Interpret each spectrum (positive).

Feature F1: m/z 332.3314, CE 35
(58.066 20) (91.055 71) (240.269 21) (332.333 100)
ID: [M]+ of C23H42N: Benzyl-dimethyl-tetradecylammonium, CCCCCCCCCCCCCC[N+](C)(C)Cc1ccccc1, or an isomer much like it. Likely class: Benzene and substituted derivatives. Estimated probability 0.97. tR 600 s.
Chance of each structure for C23H42N [M]+: 0.97 Benzyl-dimethyl-tetradecylammonium, CCCCCCCCCCCCCC[N+](C)(C)Cc1ccccc1; 0.03 something else
Fragment ions: 58.066 C3H8N+; 91.055 C7H7+; 240.269 C16H34N+ (C7H8 lost); 332.333 C23H42N+ precursor

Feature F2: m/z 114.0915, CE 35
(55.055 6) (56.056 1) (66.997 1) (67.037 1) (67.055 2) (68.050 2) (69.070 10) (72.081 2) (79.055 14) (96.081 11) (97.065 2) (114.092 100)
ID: Ion formula C6H12NO+; adduct and structure open. Estimated probability 1.00. tR 600 s.
Fragment ions: 55.055 C4H7+ (C2H5NO lost); 67.055 C5H7+ (CH5NO lost); 68.050 C4H6N+ (C2H6O lost); 69.070 C5H9+ (CH3NO lost); 72.081 C4H10N+ (C2H2O lost); 79.055 C6H7+ (H2O + NH3 lost); 96.081 C6H10N+ (H2O lost); 97.065 C6H9O+ (NH3 lost); 114.092 C6H12NO+ precursor

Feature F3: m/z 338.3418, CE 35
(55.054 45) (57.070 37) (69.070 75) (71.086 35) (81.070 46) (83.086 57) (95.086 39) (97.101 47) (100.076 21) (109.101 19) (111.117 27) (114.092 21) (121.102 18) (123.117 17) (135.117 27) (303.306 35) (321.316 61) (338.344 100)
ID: C22H43NO, [M+H]+: FA 22:1 amide or an isomer (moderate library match). Belongs to fatty acid amide. tR 603 s.
Fragment ions: 55.054 C4H7+; 57.070 C4H9+; 69.070 C5H9+; 71.086 C5H11+; 81.070 C6H9+; 83.086 C6H11+; 95.086 C7H11+; 97.101 C7H13+; 100.076 C5H10NO+; 109.101 C8H13+; 111.117 C8H15+; 114.092 C6H12NO+; 121.102 C9H13+; 135.117 C10H15+; 303.306 C22H39+ (H2O + NH3 lost); 321.316 C22H41O+ (NH3 lost); 338.344 C22H44NO+ precursor

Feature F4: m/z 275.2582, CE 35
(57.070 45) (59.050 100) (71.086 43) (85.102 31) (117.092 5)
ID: C16H35O3+; most likely C16H34O3 as [M+H]+. No structure assigned. Estimated probability 0.99. tR 604 s.
Chance of each structure for C16H34O3 [M+H]+: 0.11 1-(1-decoxypropan-2-yloxy)propan-2-ol, CCCCCCCCCCOCC(C)OCC(C)O; 0.08 CC(C)CCCC(C)CCOCC(C)OCC(C)O (in silico); 0.81 something else
Fragment ions: 57.070 C4H9+; 59.050 C3H7O+; 71.086 C5H11+; 85.102 C6H13+; 117.092 C6H13O2+

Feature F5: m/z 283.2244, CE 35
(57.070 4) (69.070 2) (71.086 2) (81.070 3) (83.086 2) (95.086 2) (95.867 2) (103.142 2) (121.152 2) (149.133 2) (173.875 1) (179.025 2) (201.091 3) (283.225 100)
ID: C15H32NaO3+; most likely C15H32O3 as [M+Na]+. No structure assigned. Likely class: Organooxygen compounds. Another ion of the same compound would help confirm this. Estimated probability 0.90. tR 601 s.
Fragment ions: 57.070 C4H9+; 69.070 C5H9+; 71.086 C5H11+; 81.070 C6H9+; 83.086 C6H11+; 95.086 C7H11+; 149.133 C11H17+; 283.225 C15H32NaO3+ precursor

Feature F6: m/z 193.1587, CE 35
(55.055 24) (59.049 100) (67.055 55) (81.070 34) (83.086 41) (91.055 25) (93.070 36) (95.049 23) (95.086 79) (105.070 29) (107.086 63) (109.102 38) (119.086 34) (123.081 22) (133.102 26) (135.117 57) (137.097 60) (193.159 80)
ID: Ion formula C13H21O+; adduct and structure open. Estimated probability 1.00. tR 599 s.
Fragment ions: 55.055 C4H7+; 59.049 C3H7O+; 67.055 C5H7+; 81.070 C6H9+; 83.086 C6H11+; 91.055 C7H7+; 93.070 C7H9+; 95.049 C6H7O+ (C7H14 lost); 95.086 C7H11+ (C6H10O lost); 105.070 C8H9+ (C5H12O lost); 107.086 C8H11+ (C5H10O lost); 109.102 C8H13+ (C5H8O lost); 119.086 C9H11+ (C4H10O lost); 123.081 C8H11O+ (C5H10 lost); 133.102 C10H13+ (C3H8O lost); 135.117 C10H15+ (C3H6O lost); 137.097 C9H13O+ (C4H8 lost); 193.159 C13H21O+ precursor

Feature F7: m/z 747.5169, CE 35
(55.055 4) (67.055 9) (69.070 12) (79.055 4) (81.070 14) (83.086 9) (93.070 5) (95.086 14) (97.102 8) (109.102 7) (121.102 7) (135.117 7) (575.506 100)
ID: Tentative composition C40H76O10P+. tR 608 s.
Fragment ions: 55.055 C4H7+; 67.055 C5H7+; 69.070 C5H9+; 79.055 C6H7+; 81.070 C6H9+; 83.086 C6H11+; 93.070 C7H9+; 95.086 C7H11+; 97.102 C7H13+; 109.102 C8H13+; 121.102 C9H13+; 135.117 C10H15+; 575.506 C37H67O4+

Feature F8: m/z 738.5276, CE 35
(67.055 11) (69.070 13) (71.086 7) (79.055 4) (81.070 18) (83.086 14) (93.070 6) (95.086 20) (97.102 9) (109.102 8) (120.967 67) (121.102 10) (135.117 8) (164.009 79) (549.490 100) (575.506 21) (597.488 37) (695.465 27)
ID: C38H77NO10P+; most likely C38H73O10P as [M+NH4]+. No structure assigned. Likely class: Glycerophospholipids. Estimated probability 0.93. tR 605 s.
Fragment ions: 67.055 C5H7+; 69.070 C5H9+; 71.086 C5H11+; 79.055 C6H7+; 81.070 C6H9+; 83.086 C6H11+; 93.070 C7H9+; 95.086 C7H11+; 97.102 C7H13+; 109.102 C8H13+; 121.102 C9H13+; 135.117 C10H15+; 549.490 C35H65O4+; 575.506 C37H67O4+; 597.488 C32H70O7P+

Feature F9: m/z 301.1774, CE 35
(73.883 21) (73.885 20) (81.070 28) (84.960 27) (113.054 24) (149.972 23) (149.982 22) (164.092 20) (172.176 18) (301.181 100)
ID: Unassigned. tR 601 s.

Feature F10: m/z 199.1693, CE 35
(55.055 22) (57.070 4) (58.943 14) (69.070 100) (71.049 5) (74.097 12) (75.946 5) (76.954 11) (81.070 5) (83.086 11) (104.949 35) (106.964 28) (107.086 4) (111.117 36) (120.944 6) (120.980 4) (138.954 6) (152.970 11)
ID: Ion formula C12H23O2+; adduct and structure open. Estimated probability 1.00. tR 601 s.
Fragment ions: 55.055 C4H7+; 57.070 C4H9+; 69.070 C5H9+; 71.049 C4H7O+; 81.070 C6H9+; 83.086 C6H11+; 107.086 C8H11+ (C4H12O2 lost); 111.117 C8H15+ (C4H8O2 lost)

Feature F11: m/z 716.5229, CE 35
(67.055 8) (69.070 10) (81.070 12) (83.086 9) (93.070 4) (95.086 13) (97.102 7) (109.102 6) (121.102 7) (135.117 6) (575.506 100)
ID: Fragments are those of a phosphatidylethanolamine. Mass fits PE 34:2, C39H74NO8P, as [M+H]+. tR 602 s.
Fragment ions: 67.055 C5H7+; 69.070 C5H9+; 81.070 C6H9+; 83.086 C6H11+; 93.070 C7H9+; 95.086 C7H11+; 97.102 C7H13+; 109.102 C8H13+; 121.102 C9H13+; 135.117 C10H15+; 575.506 C37H67O4+

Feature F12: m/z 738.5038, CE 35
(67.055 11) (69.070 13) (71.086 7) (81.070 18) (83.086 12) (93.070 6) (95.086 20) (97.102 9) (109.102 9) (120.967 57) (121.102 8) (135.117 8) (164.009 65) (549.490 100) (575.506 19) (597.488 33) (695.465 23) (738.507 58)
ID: C39H74NNaO8P+; most likely C39H74NO8P as [M+Na]+. No structure assigned. Likely class: Glycerophospholipids. Estimated probability 0.93. tR 607 s.
Fragment ions: 67.055 C5H7+; 69.070 C5H9+; 71.086 C5H11+; 81.070 C6H9+; 83.086 C6H11+; 93.070 C7H9+; 95.086 C7H11+; 97.102 C7H13+; 109.102 C8H13+; 121.102 C9H13+; 135.117 C10H15+; 164.009 C2H8NNaO4P+; 549.490 C35H65O4+; 575.506 C37H67O4+; 597.488 C37H66NaO4+; 695.465 C37H69NaO8P+ (C2H5N lost); 738.507 C39H74NNaO8P+ precursor

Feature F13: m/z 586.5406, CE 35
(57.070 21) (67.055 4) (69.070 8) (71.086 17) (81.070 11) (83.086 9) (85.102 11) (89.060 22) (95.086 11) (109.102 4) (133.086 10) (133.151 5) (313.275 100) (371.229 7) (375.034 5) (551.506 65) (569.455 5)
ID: Lipid: DG 16:0_16:0 (C35H68O5, [M+NH4]+). Branching and the place of the chain on the backbone are not determined. tR 603 s.
Fragment ions: 57.070 C4H9+; 67.055 C5H7+; 69.070 C5H9+; 71.086 C5H11+; 81.070 C6H9+; 83.086 C6H11+; 85.102 C6H13+; 95.086 C7H11+; 109.102 C8H13+; 313.275 C19H37O3+; 551.506 C35H67O4+ (H2O + NH3 lost)

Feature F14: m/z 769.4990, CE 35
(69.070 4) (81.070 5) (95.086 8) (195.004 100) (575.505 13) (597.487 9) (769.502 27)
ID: C40H75NaO10P+; most likely C40H75O10P as [M+Na]+. No structure assigned. Likely class: Glycerophospholipids. Estimated probability 0.97. tR 603 s.
Fragment ions: 69.070 C5H9+; 81.070 C6H9+; 95.086 C7H11+; 195.004 C3H9NaO6P+; 769.502 C40H75NaO10P+ precursor

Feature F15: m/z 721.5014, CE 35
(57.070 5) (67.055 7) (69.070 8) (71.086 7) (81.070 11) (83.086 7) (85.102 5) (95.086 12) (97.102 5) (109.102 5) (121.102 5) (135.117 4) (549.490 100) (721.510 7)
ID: C38H74O10P+; most likely C38H73O10P as [M+H]+. No structure assigned. Likely class: Glycerophospholipids. Estimated probability 0.97. tR 602 s.
Fragment ions: 57.070 C4H9+; 67.055 C5H7+; 69.070 C5H9+; 71.086 C5H11+; 81.070 C6H9+; 83.086 C6H11+; 85.102 C6H13+; 95.086 C7H11+; 97.102 C7H13+; 109.102 C8H13+; 121.102 C9H13+; 135.117 C10H15+; 549.490 C35H65O4+; 721.510 C38H74O10P+ precursor

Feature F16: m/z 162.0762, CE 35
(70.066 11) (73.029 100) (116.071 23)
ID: Ion formula C6H12NO4+; adduct and structure open. Estimated probability 0.99. tR 605 s.
Fragment ions: 70.066 C4H8N+ (C2H4O4 lost); 73.029 C3H5O2+ (C3H7NO2 lost); 116.071 C5H10NO2+ (CH2O2 lost)

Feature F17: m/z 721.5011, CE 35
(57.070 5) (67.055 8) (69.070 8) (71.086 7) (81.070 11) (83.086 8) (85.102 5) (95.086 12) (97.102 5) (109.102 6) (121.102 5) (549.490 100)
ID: C38H74O10P+; most likely C38H73O10P as [M+H]+. No structure assigned. Likely class: Glycerophospholipids. Estimated probability 0.97. tR 607 s.
Fragment ions: 57.070 C4H9+; 67.055 C5H7+; 69.070 C5H9+; 71.086 C5H11+; 81.070 C6H9+; 83.086 C6H11+; 85.102 C6H13+; 95.086 C7H11+; 97.102 C7H13+; 109.102 C8H13+; 121.102 C9H13+; 549.490 C35H65O4+

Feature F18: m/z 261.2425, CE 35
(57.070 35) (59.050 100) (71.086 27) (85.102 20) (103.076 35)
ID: C15H33O3+; most likely C15H32O3 as [M+H]+. No structure assigned. Likely class: Organooxygen compounds. Estimated probability 0.97. tR 607 s.
Chance of each structure for C15H32O3 [M+H]+: 0.45 1-[2-(2-methoxyethoxy)ethoxy]decane, CCCCCCCCCCOCCOCCOC; 0.55 something else
Fragment ions: 57.070 C4H9+; 59.050 C3H7O+; 71.086 C5H11+; 85.102 C6H13+; 103.076 C5H11O2+

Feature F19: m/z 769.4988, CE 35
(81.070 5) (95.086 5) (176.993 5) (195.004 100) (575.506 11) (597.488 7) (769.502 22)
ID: C40H75NaO10P+; most likely C40H75O10P as [M+Na]+. No structure assigned. Likely class: Glycerophospholipids. Estimated probability 0.98. tR 608 s.
Fragment ions: 81.070 C6H9+; 95.086 C7H11+; 176.993 C3H7NaO5P+; 195.004 C3H9NaO6P+; 575.506 C37H67O4+; 769.502 C40H75NaO10P+ precursor

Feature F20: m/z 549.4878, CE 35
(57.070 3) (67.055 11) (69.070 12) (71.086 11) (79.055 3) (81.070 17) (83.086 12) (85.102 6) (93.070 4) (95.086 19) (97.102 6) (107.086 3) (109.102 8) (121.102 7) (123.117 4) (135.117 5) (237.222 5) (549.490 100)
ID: Ion formula C35H65O4+; adduct and structure open. Likely class: Glycerolipids. Estimated probability 1.00. tR 605 s.
Fragment ions: 57.070 C4H9+; 67.055 C5H7+; 69.070 C5H9+; 71.086 C5H11+; 79.055 C6H7+; 81.070 C6H9+; 83.086 C6H11+; 85.102 C6H13+; 93.070 C7H9+; 95.086 C7H11+; 97.102 C7H13+; 107.086 C8H11+; 109.102 C8H13+; 121.102 C9H13+; 123.117 C9H15+; 135.117 C10H15+; 237.222 C16H29O+; 549.490 C35H65O4+ precursor

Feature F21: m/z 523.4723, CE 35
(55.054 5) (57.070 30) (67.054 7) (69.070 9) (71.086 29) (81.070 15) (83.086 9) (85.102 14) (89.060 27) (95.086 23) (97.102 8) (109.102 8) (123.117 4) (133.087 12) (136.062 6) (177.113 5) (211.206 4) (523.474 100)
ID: C33H63O4+; most likely C33H64O5 as [M+H-H2O]+. No structure assigned. Likely class: Glycerolipids. Estimated probability 0.91. tR 606 s.
Fragment ions: 55.054 C4H7+; 57.070 C4H9+; 67.054 C5H7+; 69.070 C5H9+; 71.086 C5H11+; 81.070 C6H9+; 83.086 C6H11+; 85.102 C6H13+; 95.086 C7H11+; 97.102 C7H13+; 109.102 C8H13+; 123.117 C9H15+; 211.206 C14H27O+; 523.474 C33H63O4+ precursor

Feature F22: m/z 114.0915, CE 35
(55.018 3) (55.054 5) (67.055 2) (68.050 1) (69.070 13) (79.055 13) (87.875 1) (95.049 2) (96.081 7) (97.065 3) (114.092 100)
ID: Ion formula C6H12NO+; adduct and structure open. Estimated probability 1.00. tR 605 s.
Fragment ions: 55.018 C3H3O+ (C3H9N lost); 55.054 C4H7+ (C2H5NO lost); 67.055 C5H7+ (CH5NO lost); 68.050 C4H6N+ (C2H6O lost); 69.070 C5H9+ (CH3NO lost); 79.055 C6H7+ (H2O + NH3 lost); 96.081 C6H10N+ (H2O lost); 97.065 C6H9O+ (NH3 lost); 114.092 C6H12NO+ precursor

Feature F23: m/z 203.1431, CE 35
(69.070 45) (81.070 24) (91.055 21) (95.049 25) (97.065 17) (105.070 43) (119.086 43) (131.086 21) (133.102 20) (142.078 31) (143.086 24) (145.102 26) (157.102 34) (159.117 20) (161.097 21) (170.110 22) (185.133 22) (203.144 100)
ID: Ion formula C14H19O+; adduct and structure open. Estimated probability 1.00. tR 603 s.
Fragment ions: 69.070 C5H9+; 81.070 C6H9+; 91.055 C7H7+; 95.049 C6H7O+; 97.065 C6H9O+; 105.070 C8H9+ (C6H10O lost); 119.086 C9H11+ (C5H8O lost); 131.086 C10H11+ (C4H8O lost); 133.102 C10H13+ (C4H6O lost); 142.078 C11H10+•; 143.086 C11H11+ (C3H8O lost); 145.102 C11H13+ (C3H6O lost); 157.102 C12H13+ (C2H6O lost); 159.117 C12H15+ (C2H4O lost); 161.097 C11H13O+ (C3H6 lost); 170.110 C13H14+•; 185.133 C14H17+ (H2O lost); 203.144 C14H19O+ precursor

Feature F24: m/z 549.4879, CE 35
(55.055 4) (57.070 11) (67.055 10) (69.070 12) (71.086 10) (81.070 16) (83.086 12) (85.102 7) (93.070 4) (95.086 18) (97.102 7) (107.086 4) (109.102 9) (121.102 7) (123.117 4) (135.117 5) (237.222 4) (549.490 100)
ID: Ion formula C35H65O4+; adduct and structure open. Likely class: Glycerolipids. Estimated probability 1.00. tR 600 s.
Fragment ions: 55.055 C4H7+; 57.070 C4H9+; 67.055 C5H7+; 69.070 C5H9+; 71.086 C5H11+; 81.070 C6H9+; 83.086 C6H11+; 85.102 C6H13+; 93.070 C7H9+; 95.086 C7H11+; 97.102 C7H13+; 107.086 C8H11+; 109.102 C8H13+; 121.102 C9H13+; 123.117 C9H15+; 135.117 C10H15+; 237.222 C16H29O+; 549.490 C35H65O4+ precursor

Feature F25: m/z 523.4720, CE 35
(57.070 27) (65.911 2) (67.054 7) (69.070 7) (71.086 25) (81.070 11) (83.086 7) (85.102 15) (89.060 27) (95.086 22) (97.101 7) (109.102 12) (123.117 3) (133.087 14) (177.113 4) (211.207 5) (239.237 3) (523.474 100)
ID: C33H63O4+; most likely C33H64O5 as [M+H-H2O]+. No structure assigned. Likely class: Glycerolipids. Estimated probability 0.91. tR 601 s.
Fragment ions: 57.070 C4H9+; 67.054 C5H7+; 69.070 C5H9+; 71.086 C5H11+; 81.070 C6H9+; 83.086 C6H11+; 85.102 C6H13+; 95.086 C7H11+; 97.101 C7H13+; 109.102 C8H13+; 123.117 C9H15+; 211.207 C14H27O+; 239.237 C16H31O+; 523.474 C33H63O4+ precursor

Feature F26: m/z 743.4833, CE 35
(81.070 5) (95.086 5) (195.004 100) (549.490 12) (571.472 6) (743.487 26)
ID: C38H73NaO10P+; most likely C38H73O10P as [M+Na]+. No structure assigned. Likely class: Glycerophospholipids. Estimated probability 0.99. tR 604 s.
Fragment ions: 81.070 C6H9+; 95.086 C7H11+; 195.004 C3H9NaO6P+; 549.490 C35H65O4+; 571.472 C35H64NaO4+; 743.487 C38H73NaO10P+ precursor

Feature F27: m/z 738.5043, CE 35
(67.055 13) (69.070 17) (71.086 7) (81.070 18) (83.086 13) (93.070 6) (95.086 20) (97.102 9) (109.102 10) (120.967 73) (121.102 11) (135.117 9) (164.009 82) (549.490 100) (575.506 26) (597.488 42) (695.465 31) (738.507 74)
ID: C39H74NNaO8P+; most likely C39H74NO8P as [M+Na]+. No structure assigned. Likely class: Glycerophospholipids. Estimated probability 0.93. tR 602 s.
Fragment ions: 67.055 C5H7+; 69.070 C5H9+; 71.086 C5H11+; 81.070 C6H9+; 83.086 C6H11+; 93.070 C7H9+; 95.086 C7H11+; 97.102 C7H13+; 109.102 C8H13+; 121.102 C9H13+; 135.117 C10H15+; 164.009 C2H8NNaO4P+; 549.490 C35H65O4+; 575.506 C37H67O4+; 597.488 C37H66NaO4+; 695.465 C37H69NaO8P+ (C2H5N lost); 738.507 C39H74NNaO8P+ precursor

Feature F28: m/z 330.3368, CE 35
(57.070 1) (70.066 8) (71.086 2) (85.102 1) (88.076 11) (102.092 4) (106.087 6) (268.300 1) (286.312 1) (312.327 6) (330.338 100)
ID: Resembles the [M+H]+ spectrum of Lauryldiethanolamine (CCCCCCCCCCCCN(CCO)CCO, m/z 274.2741); the precursor differs by +C4H8. Ion C20H44NO2+, neutral C20H43NO2. Reads as C4H8 more (longer chain). The link is tentative. tR 609 s.
Fragment ions: 57.070 C4H9+; 70.066 C4H8N+; 71.086 C5H11+; 85.102 C6H13+; 88.076 C4H10NO+; 102.092 C5H12NO+; 106.087 C4H12NO2+; 268.300 C18H38N+ (C2H6O2 lost); 286.312 C18H40NO+ (C2H4O lost); 312.327 C20H42NO+ (H2O lost); 330.338 C20H44NO2+ precursor

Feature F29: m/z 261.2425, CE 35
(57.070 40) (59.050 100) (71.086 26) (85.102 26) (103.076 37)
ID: C15H33O3+; most likely C15H32O3 as [M+H]+. No structure assigned. Likely class: Organooxygen compounds. Estimated probability 0.97. tR 599 s.
Chance of each structure for C15H32O3 [M+H]+: 0.45 1-[2-(2-methoxyethoxy)ethoxy]decane, CCCCCCCCCCOCCOCCOC; 0.55 something else
Fragment ions: 57.070 C4H9+; 59.050 C3H7O+; 71.086 C5H11+; 85.102 C6H13+; 103.076 C5H11O2+

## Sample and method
Sample origin: Vibrio cholerae
Instrument: Thermo Fusion Orbitrap
Sample: method: rp pos; material: bacterial cells; strain: N16961 background; sample source: Bacterial origin; factor: mutanat
Project: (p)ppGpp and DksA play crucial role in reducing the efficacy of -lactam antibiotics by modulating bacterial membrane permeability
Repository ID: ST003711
